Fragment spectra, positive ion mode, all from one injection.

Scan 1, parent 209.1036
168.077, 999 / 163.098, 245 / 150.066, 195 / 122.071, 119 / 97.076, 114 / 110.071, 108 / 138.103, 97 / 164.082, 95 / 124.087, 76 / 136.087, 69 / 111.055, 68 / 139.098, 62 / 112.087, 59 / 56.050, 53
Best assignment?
Tentative composition C9H13N4O2+. Estimated probability 0.88. tR 7.7 min.
Fragment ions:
  m/z 168.077 C7H10N3O2+ (C2H3N lost)
  m/z 164.082 C8H10N3O+ (CH3NO lost)
  m/z 163.098 C8H11N4+ (CH2O2 lost)
  m/z 150.066 C7H8N3O+ (C2H5NO lost)
  m/z 139.098 C6H11N4+ (C3H2O2 lost)
  m/z 138.103 C7H12N3+ (C2HNO2 lost)
  m/z 136.087 C7H10N3+ (C2H3NO2 lost)
  m/z 124.087 C6H10N3+ (C3H3NO2 lost)
  m/z 122.071 C6H8N3+ (C3H5NO2 lost)
  m/z 112.087 C5H10N3+ (C4H3NO2 lost)
  m/z 111.055 C5H7N2O+ (C4H6N2O lost)
  m/z 110.071 C5H8N3+ (C4H5NO2 lost)
  m/z 97.076 C5H9N2+ (C4H4N2O2 lost)
  m/z 56.050 C3H6N+ (C6H7N3O2 lost)

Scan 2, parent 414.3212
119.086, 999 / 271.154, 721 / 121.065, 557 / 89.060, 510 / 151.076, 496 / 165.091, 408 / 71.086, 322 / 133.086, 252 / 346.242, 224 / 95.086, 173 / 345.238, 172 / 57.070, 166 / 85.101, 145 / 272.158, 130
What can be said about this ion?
Likely formula C23H40O5 ([M+NH4]+, ion C23H44NO5+). Estimated probability 0.95. tR 5.9 min.
Structure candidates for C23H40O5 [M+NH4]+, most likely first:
  nonoxynol 4, CCCCCCCCCc1ccc(OCCOCCOCCOCCO)cc1 6%
  CCCCCCC(C)(C)c1ccc(OCCOCCOCCOCCO)cc1 4%
  other 90%
Fragment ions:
  m/z 271.154 C14H23O5+ (C9H21N lost)
  m/z 165.091 C10H13O2+
  m/z 151.076 C9H11O2+
  m/z 121.065 C8H9O+
  m/z 119.086 C9H11+
  m/z 95.086 C7H11+
  m/z 85.101 C6H13+
  m/z 71.086 C5H11+
  m/z 57.070 C4H9+

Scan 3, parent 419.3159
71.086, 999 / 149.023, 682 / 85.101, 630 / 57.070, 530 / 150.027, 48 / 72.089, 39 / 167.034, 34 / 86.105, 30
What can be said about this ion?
Precursor ion composition C26H43O4+; no structure assigned. tR 7.7 min.
Fragment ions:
  m/z 149.023 C8H5O3+
  m/z 85.101 C6H13+
  m/z 71.086 C5H11+
  m/z 57.070 C4H9+

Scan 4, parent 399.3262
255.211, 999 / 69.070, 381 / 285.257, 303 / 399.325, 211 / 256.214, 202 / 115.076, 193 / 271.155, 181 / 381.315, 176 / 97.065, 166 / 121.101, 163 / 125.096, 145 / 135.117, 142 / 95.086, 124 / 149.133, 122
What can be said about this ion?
The ion is C27H43O2+. Class: Prenol lipids. Estimated probability 1.00. tR 7.3 min.
Fragment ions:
  m/z 399.325 precursor
  m/z 381.315 C27H41O+ (H2O lost)
  m/z 285.257 C21H33+ (C6H10O2 lost)
  m/z 255.211 C19H27+ (C8H16O2 lost)
  m/z 149.133 C11H17+
  m/z 135.117 C10H15+
  m/z 125.096 C8H13O+
  m/z 121.101 C9H13+
  m/z 115.076 C6H11O2+
  m/z 97.065 C6H9O+
  m/z 95.086 C7H11+
  m/z 69.070 C5H9+

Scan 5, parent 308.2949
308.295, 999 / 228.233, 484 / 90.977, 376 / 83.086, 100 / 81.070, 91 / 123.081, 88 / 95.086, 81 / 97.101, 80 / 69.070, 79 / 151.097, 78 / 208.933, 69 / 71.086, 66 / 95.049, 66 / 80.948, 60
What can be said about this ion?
The ion is C20H38NO+. Estimated probability 0.92. tR 7.0 min.
Fragment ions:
  m/z 308.295 precursor
  m/z 228.233 C14H30NO+ (C6H8 lost)
  m/z 123.081 C8H11O+ (C12H27N lost)
  m/z 97.101 C7H13+
  m/z 95.086 C7H11+
  m/z 95.049 C6H7O+
  m/z 83.086 C6H11+
  m/z 81.070 C6H9+
  m/z 71.086 C5H11+
  m/z 69.070 C5H9+

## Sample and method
Organism: Homo sapiens
Mass spectrometer: Q Exactive
Study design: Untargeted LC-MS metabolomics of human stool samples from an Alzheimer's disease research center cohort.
Material: stool
Study: U19 Stanford ADRC Samples
